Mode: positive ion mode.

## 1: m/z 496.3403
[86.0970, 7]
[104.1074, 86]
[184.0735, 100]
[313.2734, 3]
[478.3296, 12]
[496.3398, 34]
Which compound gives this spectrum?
LPC 16:0, C24H50NO7P, [M+H]+; lysophosphatidylcholine by its class-specific fragments. Retention 7.4 min.
Annotated peaks: 496.3398 C24H51NO7P+ (precursor); 478.3296 C24H49NO6P+ (loss of H2O); 184.0735 C5H15NO4P+; 104.1074 C5H14NO+; 86.0970 C5H12N+

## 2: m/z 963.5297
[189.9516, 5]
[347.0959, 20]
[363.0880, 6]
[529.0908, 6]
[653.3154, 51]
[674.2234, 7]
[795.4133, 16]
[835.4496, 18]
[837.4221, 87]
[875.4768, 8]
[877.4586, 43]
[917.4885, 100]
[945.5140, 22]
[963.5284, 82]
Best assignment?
No confident match or formula. Retention 7.4 min.

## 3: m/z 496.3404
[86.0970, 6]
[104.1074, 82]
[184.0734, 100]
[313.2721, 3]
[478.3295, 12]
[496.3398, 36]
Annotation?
Fragments are those of a lysophosphatidylcholine. Mass fits LPC 16:0, C24H50NO7P, as [M+H]+. Retention 7.4 min.
Annotated peaks: 496.3398 C24H51NO7P+ (precursor); 478.3295 C24H49NO6P+ (loss of H2O); 184.0734 C5H15NO4P+; 104.1074 C5H14NO+; 86.0970 C5H12N+

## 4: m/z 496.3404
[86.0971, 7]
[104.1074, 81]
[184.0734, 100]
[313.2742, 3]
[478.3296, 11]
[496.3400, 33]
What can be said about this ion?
lysophosphatidylcholine; LPC 16:0; C24H50NO7P; [M+H]+. The spectrum gives chain length, not branching or attachment site. Retention 7.4 min.
Annotated peaks: 496.3400 C24H51NO7P+ (precursor); 478.3296 C24H49NO6P+ (loss of H2O); 184.0734 C5H15NO4P+; 104.1074 C5H14NO+; 86.0971 C5H12N+

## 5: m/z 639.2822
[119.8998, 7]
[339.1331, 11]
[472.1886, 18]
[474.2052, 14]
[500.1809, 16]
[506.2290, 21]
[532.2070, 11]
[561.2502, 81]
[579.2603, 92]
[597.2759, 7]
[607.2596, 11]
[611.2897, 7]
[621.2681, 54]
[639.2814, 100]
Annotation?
Ion C36H39N4O7+, likely [M+H]+ of C36H38N4O7; structure open. Likely class: Tetrapyrroles and derivatives. Retention 7.4 min.
Annotated peaks: 639.2814 C36H39N4O7+ (precursor); 611.2897 C35H39N4O6+ (loss of CO); 579.2603 C34H35N4O5+ (loss of C2H4O2); 561.2502 C34H33N4O4+ (loss of C2H6O3); 532.2070 C29H30N3O7+ (loss of C7H9N); 506.2290 C28H32N3O6+ (loss of C8H7NO); 500.1809 C28H26N3O6+ (loss of C8H13NO); 339.1331 C19H19N2O4+

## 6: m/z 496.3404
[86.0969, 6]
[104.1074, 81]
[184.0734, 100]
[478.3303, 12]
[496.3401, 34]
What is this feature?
Level 3: LPC 16:0 | C24H50NO7P | [M+H]+. Retention 7.5 min.
Annotated peaks: 496.3401 C24H51NO7P+ (precursor); 478.3303 C24H49NO6P+ (loss of H2O); 184.0734 C5H15NO4P+; 104.1074 C5H14NO+; 86.0969 C5H12N+

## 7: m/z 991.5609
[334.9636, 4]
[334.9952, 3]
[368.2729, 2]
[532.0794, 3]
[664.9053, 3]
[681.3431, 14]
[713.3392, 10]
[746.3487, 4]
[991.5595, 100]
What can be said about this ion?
Unknown. Retention 7.5 min.

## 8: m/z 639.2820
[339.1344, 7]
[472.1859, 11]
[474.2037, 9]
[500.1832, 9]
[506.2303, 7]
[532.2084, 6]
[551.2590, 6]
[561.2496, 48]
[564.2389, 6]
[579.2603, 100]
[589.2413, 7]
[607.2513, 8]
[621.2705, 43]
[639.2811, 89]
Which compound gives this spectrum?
Ion C36H39N4O7+, likely [M+H]+ of C36H38N4O7; structure open. Likely class: Tetrapyrroles and derivatives. Retention 7.5 min.
Annotated peaks: 639.2811 C36H39N4O7+ (precursor); 621.2705 C36H37N4O6+ (loss of H2O); 579.2603 C34H35N4O5+ (loss of C2H4O2); 564.2389 C35H34NO6+ (loss of CH5N3O); 561.2496 C34H33N4O4+ (loss of C2H6O3); 532.2084 C29H30N3O7+ (loss of C7H9N); 506.2303 C28H32N3O6+ (loss of C8H7NO); 500.1832 C28H26N3O6+ (loss of C8H13NO); 474.2037 C27H28N3O5+ (loss of C9H11NO2); 472.1859 C27H26N3O5+ (loss of C9H13NO2); 339.1344 C19H19N2O4+

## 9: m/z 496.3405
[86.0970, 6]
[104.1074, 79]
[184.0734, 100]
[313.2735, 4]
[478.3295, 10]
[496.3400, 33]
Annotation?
LPC 16:0, C24H50NO7P, [M+H]+; lysophosphatidylcholine by its class-specific fragments. The spectrum gives chain length, not branching or attachment site. Retention 7.5 min.
Annotated peaks: 496.3400 C24H51NO7P+ (precursor); 478.3295 C24H49NO6P+ (loss of H2O); 313.2735 C19H37O3+ (loss of C5H14NO4P); 184.0734 C5H15NO4P+; 104.1074 C5H14NO+; 86.0970 C5H12N+

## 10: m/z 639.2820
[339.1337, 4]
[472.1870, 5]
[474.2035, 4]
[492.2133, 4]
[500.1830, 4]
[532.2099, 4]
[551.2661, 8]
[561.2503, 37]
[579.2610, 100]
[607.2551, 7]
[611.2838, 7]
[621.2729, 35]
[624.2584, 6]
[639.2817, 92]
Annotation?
Ion C36H39N4O7+, likely [M+H]+ of C36H38N4O7; structure open. Likely class: Tetrapyrroles and derivatives. Retention 7.5 min.
Annotated peaks: 639.2817 C36H39N4O7+ (precursor); 621.2729 C36H37N4O6+ (loss of H2O); 611.2838 C35H39N4O6+ (loss of CO); 607.2551 C35H35N4O6+ (loss of CH4O); 579.2610 C34H35N4O5+ (loss of C2H4O2); 561.2503 C34H33N4O4+ (loss of C2H6O3); 551.2661 C33H35N4O4+ (loss of C3H4O3); 500.1830 C28H26N3O6+ (loss of C8H13NO); 474.2035 C27H28N3O5+ (loss of C9H11NO2); 472.1870 C27H26N3O5+ (loss of C9H13NO2); 339.1337 C19H19N2O4+

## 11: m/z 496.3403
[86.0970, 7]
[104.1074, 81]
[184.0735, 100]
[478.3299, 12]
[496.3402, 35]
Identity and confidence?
[M+H]+ of LPC 16:0, C24H50NO7P (rule-based lipid annotation). Retention 7.5 min.
Annotated peaks: 496.3402 C24H51NO7P+ (precursor); 478.3299 C24H49NO6P+ (loss of H2O); 184.0735 C5H15NO4P+; 104.1074 C5H14NO+; 86.0970 C5H12N+

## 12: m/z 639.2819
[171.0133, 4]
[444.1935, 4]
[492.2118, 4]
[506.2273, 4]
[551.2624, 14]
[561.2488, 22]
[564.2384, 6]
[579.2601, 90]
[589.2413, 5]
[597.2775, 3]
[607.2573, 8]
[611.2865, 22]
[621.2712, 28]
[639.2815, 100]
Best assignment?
Ion C36H39N4O7+, likely [M+H]+ of C36H38N4O7; structure open. Likely class: Tetrapyrroles and derivatives. Retention 7.5 min.
Annotated peaks: 639.2815 C36H39N4O7+ (precursor); 621.2712 C36H37N4O6+ (loss of H2O); 611.2865 C35H39N4O6+ (loss of CO); 607.2573 C35H35N4O6+ (loss of CH4O); 579.2601 C34H35N4O5+ (loss of C2H4O2); 564.2384 C35H34NO6+ (loss of CH5N3O); 561.2488 C34H33N4O4+ (loss of C2H6O3); 506.2273 C28H32N3O6+ (loss of C8H7NO); 492.2118 C27H30N3O6+ (loss of C9H9NO)

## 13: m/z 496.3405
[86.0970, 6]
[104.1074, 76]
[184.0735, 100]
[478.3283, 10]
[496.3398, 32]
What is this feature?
Lipid: LPC 16:0 (C24H50NO7P, [M+H]+). Retention 7.5 min.
Annotated peaks: 496.3398 C24H51NO7P+ (precursor); 478.3283 C24H49NO6P+ (loss of H2O); 184.0735 C5H15NO4P+; 104.1074 C5H14NO+; 86.0970 C5H12N+

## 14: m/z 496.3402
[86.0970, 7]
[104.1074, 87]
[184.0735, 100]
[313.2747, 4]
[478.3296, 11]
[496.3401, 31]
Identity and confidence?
LPC 16:0, C24H50NO7P, [M+H]+; lysophosphatidylcholine by its class-specific fragments. Retention 7.5 min.
Annotated peaks: 496.3401 C24H51NO7P+ (precursor); 478.3296 C24H49NO6P+ (loss of H2O); 184.0735 C5H15NO4P+; 104.1074 C5H14NO+; 86.0970 C5H12N+

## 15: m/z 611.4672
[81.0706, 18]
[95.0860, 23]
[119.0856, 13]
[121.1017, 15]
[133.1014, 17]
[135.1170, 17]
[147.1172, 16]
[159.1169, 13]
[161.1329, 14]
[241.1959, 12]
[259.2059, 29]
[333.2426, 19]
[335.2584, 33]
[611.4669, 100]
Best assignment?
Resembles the [M+H]+ spectrum of DG 36:6 (m/z 613.4827); the precursor differs by -H2. Formula C39H62O5, [M+H]+. Reads as two fewer hydrogens (one more ring or double bond). The scaffold is a hypothesis. Retention 7.6 min.
Annotated peaks: 611.4669 C39H63O5+ (precursor); 335.2584 C21H35O3+; 333.2426 C21H33O3+; 259.2059 C18H27O+; 161.1329 C12H17+; 159.1169 C12H15+; 147.1172 C11H15+; 135.1170 C10H15+; 133.1014 C10H13+; 121.1017 C9H13+; 119.0856 C9H11+; 95.0860 C7H11+; 81.0706 C6H9+

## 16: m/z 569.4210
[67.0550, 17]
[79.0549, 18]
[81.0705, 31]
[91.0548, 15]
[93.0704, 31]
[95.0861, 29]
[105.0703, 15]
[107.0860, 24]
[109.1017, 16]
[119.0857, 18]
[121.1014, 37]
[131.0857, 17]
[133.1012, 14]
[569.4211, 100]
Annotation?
The ion is C36H57O5+. Retention 7.6 min.
Annotated peaks: 569.4211 C36H57O5+ (precursor); 133.1012 C10H13+; 131.0857 C10H11+; 121.1014 C9H13+; 119.0857 C9H11+; 109.1017 C8H13+; 107.0860 C8H11+; 105.0703 C8H9+; 95.0861 C7H11+; 93.0704 C7H9+; 91.0548 C7H7+; 81.0705 C6H9+; 79.0549 C6H7+; 67.0550 C5H7+

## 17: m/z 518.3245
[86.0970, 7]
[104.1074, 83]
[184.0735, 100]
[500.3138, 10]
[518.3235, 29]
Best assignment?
Lipid: LPC 18:3 (C26H48NO7P, [M+H]+). Retention 7.6 min.
Annotated peaks: 518.3235 C26H49NO7P+ (precursor); 500.3138 C26H47NO6P+ (loss of H2O); 184.0735 C5H15NO4P+; 104.1074 C5H14NO+; 86.0970 C5H12N+

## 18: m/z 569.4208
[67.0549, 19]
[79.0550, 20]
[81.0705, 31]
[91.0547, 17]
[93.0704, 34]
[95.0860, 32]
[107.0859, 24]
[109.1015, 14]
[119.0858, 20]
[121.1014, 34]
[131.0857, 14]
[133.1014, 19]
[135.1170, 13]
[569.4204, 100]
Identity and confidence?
The ion is C36H57O5+. Retention 7.6 min.
Annotated peaks: 569.4204 C36H57O5+ (precursor); 135.1170 C10H15+; 133.1014 C10H13+; 131.0857 C10H11+; 121.1014 C9H13+; 119.0858 C9H11+; 109.1015 C8H13+; 107.0859 C8H11+; 95.0860 C7H11+; 93.0704 C7H9+; 91.0547 C7H7+; 81.0705 C6H9+; 79.0550 C6H7+; 67.0549 C5H7+

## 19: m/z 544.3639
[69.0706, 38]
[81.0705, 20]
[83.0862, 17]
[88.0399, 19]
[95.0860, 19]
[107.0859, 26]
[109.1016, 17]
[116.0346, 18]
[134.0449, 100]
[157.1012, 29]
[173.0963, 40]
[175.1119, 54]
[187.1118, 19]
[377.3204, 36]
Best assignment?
Ion C32H50NO6+, likely [M+H]+ of C32H49NO6; structure open. Retention 7.6 min.
Annotated peaks: 377.3204 C28H41+ (loss of C4H9NO6); 187.1118 C13H15O+; 175.1119 C12H15O+; 173.0963 C12H13O+; 157.1012 C12H13+; 134.0449 C4H8NO4+; 116.0346 C4H6NO3+; 109.1016 C8H13+; 107.0859 C8H11+; 95.0860 C7H11+; 88.0399 C3H6NO2+; 83.0862 C6H11+; 81.0705 C6H9+; 69.0706 C5H9+

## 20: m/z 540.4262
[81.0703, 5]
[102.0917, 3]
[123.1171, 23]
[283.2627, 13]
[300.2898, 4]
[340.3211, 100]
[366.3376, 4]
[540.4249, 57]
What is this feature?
Ion C31H58NO6+, likely [M+H]+ of C31H57NO6; structure open. Retention 7.6 min.
Annotated peaks: 540.4249 C31H58NO6+ (precursor); 366.3376 C23H44NO2+ (loss of C8H14O4); 340.3211 C21H42NO2+; 283.2627 C18H35O2+; 123.1171 C9H15+; 81.0703 C6H9+
Structure candidates for C31H57NO6 [M+H]+, most likely first: CCCCCCCCCCCCCCCC(=O)OCCN1C(C)(C)CC(OC(=O)CCC(=O)O)CC1(C)C (in silico): 0.22; none of these: 0.78

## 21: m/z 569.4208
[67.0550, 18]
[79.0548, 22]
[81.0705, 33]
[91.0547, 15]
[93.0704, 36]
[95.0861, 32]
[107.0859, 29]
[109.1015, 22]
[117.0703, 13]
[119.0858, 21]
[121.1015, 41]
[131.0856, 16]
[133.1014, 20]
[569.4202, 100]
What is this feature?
The ion is C36H57O5+. Retention 7.6 min.
Annotated peaks: 569.4202 C36H57O5+ (precursor); 133.1014 C10H13+; 131.0856 C10H11+; 121.1015 C9H13+; 119.0858 C9H11+; 117.0703 C9H9+; 109.1015 C8H13+; 107.0859 C8H11+; 95.0861 C7H11+; 93.0704 C7H9+; 91.0547 C7H7+; 81.0705 C6H9+; 79.0548 C6H7+; 67.0550 C5H7+

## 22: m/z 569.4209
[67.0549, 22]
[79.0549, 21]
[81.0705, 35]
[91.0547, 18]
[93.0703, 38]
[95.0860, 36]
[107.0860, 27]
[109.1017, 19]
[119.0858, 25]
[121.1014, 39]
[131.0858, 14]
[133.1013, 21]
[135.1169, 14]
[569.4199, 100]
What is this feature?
The ion is C36H57O5+. Retention 7.6 min.
Annotated peaks: 569.4199 C36H57O5+ (precursor); 135.1169 C10H15+; 133.1013 C10H13+; 131.0858 C10H11+; 121.1014 C9H13+; 119.0858 C9H11+; 109.1017 C8H13+; 107.0860 C8H11+; 95.0860 C7H11+; 93.0703 C7H9+; 91.0547 C7H7+; 81.0705 C6H9+; 79.0549 C6H7+; 67.0549 C5H7+

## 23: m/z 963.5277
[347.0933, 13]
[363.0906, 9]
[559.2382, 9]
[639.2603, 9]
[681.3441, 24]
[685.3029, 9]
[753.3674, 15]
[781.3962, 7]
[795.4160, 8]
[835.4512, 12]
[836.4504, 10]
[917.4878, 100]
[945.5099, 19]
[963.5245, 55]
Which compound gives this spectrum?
Unassigned. Retention 7.6 min.

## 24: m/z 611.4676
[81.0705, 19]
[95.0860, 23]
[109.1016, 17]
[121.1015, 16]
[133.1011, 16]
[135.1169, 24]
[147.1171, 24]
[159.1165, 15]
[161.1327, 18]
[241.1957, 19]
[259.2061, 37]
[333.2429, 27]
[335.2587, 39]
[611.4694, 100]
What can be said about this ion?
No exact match. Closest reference: DG 36:6 ([M+H]+ 613.4827), shifted by -2.0157 (-H2). Ion C39H63O5+, neutral C39H62O5. Probably two fewer hydrogens (one more ring or double bond); the site is not known. The formula is firmer than the structure. Retention 7.6 min.
Annotated peaks: 611.4694 C39H63O5+ (precursor); 335.2587 C21H35O3+; 333.2429 C21H33O3+; 259.2061 C18H27O+; 161.1327 C12H17+; 159.1165 C12H15+; 147.1171 C11H15+; 135.1169 C10H15+; 133.1011 C10H13+; 121.1015 C9H13+; 109.1016 C8H13+; 95.0860 C7H11+; 81.0705 C6H9+

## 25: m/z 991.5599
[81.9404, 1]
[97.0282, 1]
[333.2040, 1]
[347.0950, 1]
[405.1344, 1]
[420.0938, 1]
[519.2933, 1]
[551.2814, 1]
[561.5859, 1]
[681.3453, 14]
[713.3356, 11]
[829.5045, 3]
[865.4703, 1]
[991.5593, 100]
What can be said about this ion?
No confident match or formula. Retention 7.7 min.

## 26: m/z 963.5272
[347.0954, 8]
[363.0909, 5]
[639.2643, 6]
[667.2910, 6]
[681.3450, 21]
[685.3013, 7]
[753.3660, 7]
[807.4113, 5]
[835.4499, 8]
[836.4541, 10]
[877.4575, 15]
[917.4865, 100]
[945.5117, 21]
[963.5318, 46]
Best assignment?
Unknown. Retention 7.7 min.

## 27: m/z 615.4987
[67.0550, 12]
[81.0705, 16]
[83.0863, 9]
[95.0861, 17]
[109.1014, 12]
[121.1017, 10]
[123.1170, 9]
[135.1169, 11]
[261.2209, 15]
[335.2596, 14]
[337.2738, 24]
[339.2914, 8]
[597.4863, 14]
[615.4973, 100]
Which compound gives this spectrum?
Ion C39H67O5+, likely [M+H]+ of C39H66O5; structure open. Likely class: Glycerolipids. Retention 7.7 min.
Annotated peaks: 615.4973 C39H67O5+ (precursor); 597.4863 C39H65O4+ (loss of H2O); 339.2914 C21H39O3+; 337.2738 C21H37O3+; 335.2596 C21H35O3+; 261.2209 C18H29O+; 135.1169 C10H15+; 123.1170 C9H15+; 121.1017 C9H13+; 109.1014 C8H13+; 95.0861 C7H11+; 83.0863 C6H11+; 81.0705 C6H9+; 67.0550 C5H7+

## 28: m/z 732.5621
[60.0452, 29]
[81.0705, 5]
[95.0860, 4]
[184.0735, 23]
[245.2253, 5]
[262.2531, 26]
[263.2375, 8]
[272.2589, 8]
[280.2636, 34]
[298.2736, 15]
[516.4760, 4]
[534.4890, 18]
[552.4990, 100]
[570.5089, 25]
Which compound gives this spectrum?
Ion C40H78NO10+, likely [M+H]+ of C40H77NO10; structure open. Likely class: Sphingolipids. Retention 7.7 min.
Annotated peaks: 570.5089 C34H68NO5+ (loss of C6H10O5); 552.4990 C34H66NO4+ (loss of C6H12O6); 534.4890 C34H64NO3+ (loss of C6H14O7); 298.2736 C18H36NO2+; 280.2636 C18H34NO+; 272.2589 C16H34NO2+; 263.2375 C18H31O+; 262.2531 C18H32N+; 245.2253 C18H29+; 184.0735 C9H12O4+•; 95.0860 C7H11+; 81.0705 C6H9+; 60.0452 C2H6NO+

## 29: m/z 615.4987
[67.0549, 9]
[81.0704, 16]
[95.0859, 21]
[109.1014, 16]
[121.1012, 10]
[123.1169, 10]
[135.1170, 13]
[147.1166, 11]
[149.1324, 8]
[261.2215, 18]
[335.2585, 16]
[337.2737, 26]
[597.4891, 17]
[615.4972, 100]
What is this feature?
Ion C39H67O5+, likely [M+H]+ of C39H66O5; structure open. Likely class: Glycerolipids. Retention 7.7 min.
Annotated peaks: 615.4972 C39H67O5+ (precursor); 597.4891 C39H65O4+ (loss of H2O); 337.2737 C21H37O3+; 335.2585 C21H35O3+; 261.2215 C18H29O+; 149.1324 C11H17+; 147.1166 C11H15+; 135.1170 C10H15+; 123.1169 C9H15+; 121.1012 C9H13+; 109.1014 C8H13+; 95.0859 C7H11+; 81.0704 C6H9+; 67.0549 C5H7+

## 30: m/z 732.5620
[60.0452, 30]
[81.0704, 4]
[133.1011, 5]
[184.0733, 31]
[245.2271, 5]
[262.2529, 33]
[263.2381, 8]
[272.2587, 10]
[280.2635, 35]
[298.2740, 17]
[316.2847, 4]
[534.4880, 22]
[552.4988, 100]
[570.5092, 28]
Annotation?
Level 3: related to HexCer 34:0;O4, with -H2 (-2.0157 Da). Ion C40H78NO10+, neutral C40H77NO10. The scaffold is a hypothesis. Retention 7.7 min.
Annotated peaks: 534.4880 C34H64NO3+ (loss of C6H14O7); 316.2847 C18H38NO3+; 298.2740 C18H36NO2+; 280.2635 C18H34NO+; 272.2587 C16H34NO2+; 263.2381 C18H31O+; 262.2529 C18H32N+; 245.2271 C18H29+

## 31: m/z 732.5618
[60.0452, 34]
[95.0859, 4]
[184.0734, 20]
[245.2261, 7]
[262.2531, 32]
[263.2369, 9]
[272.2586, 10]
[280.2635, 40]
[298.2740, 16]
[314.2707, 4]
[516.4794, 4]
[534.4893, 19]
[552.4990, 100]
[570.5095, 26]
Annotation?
Ion C40H78NO10+, likely [M+H]+ of C40H77NO10; structure open. Likely class: Sphingolipids. Retention 7.7 min.
Annotated peaks: 570.5095 C34H68NO5+ (loss of C6H10O5); 552.4990 C34H66NO4+ (loss of C6H12O6); 534.4893 C34H64NO3+ (loss of C6H14O7); 298.2740 C18H36NO2+; 280.2635 C18H34NO+; 272.2586 C16H34NO2+; 263.2369 C18H31O+; 262.2531 C18H32N+; 245.2261 C18H29+; 184.0734 C9H12O4+•; 60.0452 C2H6NO+

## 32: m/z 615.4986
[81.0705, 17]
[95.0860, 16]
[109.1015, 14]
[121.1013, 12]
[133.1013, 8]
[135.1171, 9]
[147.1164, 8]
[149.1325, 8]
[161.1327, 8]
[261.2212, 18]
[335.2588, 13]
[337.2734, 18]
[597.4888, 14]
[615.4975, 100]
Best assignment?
Ion C39H67O5+, likely [M+H]+ of C39H66O5; structure open. Retention 7.7 min.
Annotated peaks: 615.4975 C39H67O5+ (precursor); 597.4888 C39H65O4+ (loss of H2O); 337.2734 C21H37O3+; 335.2588 C21H35O3+; 261.2212 C18H29O+; 161.1327 C12H17+; 149.1325 C11H17+; 147.1164 C11H15+; 135.1171 C10H15+; 133.1013 C10H13+; 121.1013 C9H13+; 109.1015 C8H13+; 95.0860 C7H11+; 81.0705 C6H9+

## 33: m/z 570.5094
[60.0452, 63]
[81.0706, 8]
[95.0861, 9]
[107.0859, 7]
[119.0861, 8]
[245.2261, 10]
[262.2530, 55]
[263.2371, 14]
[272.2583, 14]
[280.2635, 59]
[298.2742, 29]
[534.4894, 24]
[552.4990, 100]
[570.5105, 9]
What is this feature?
The ion is C34H68NO5+. Retention 7.8 min.
Annotated peaks: 570.5105 C34H68NO5+ (precursor); 552.4990 C34H66NO4+ (loss of H2O); 534.4894 C34H64NO3+ (loss of 2 H2O); 298.2742 C18H36NO2+; 280.2635 C18H34NO+; 272.2583 C16H34NO2+; 263.2371 C18H31O+; 262.2530 C18H32N+; 245.2261 C18H29+; 119.0861 C9H11+; 107.0859 C8H11+; 95.0861 C7H11+; 81.0706 C6H9+; 60.0452 C2H6NO+

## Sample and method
Organism: Coreopsis lanceolata
Acquired on: Orbitrap Fusion
Material: flower
Setting: botanical garden, adult live plants
Data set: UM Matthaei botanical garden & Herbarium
